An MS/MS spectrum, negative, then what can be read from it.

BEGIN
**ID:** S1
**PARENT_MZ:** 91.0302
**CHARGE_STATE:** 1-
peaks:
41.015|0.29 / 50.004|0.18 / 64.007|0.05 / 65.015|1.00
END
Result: Likely formula C5H4N2 ([M-H]-, ion C5H3N2-). tR 1.5 min. Energy setting: 77.
Fragment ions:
- m/z 50.004 C3N- (C2H3N lost)
- m/z 65.015 C3HN2- (C2H2 lost)

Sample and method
Organism: Escherichia coli
Acquired on: Thermo Orbitrap Exploris 240
Sample metadata: time: 0 h; dose: 4x MIC; strain: clinical isolate; material: bacterial cell pellet
Title: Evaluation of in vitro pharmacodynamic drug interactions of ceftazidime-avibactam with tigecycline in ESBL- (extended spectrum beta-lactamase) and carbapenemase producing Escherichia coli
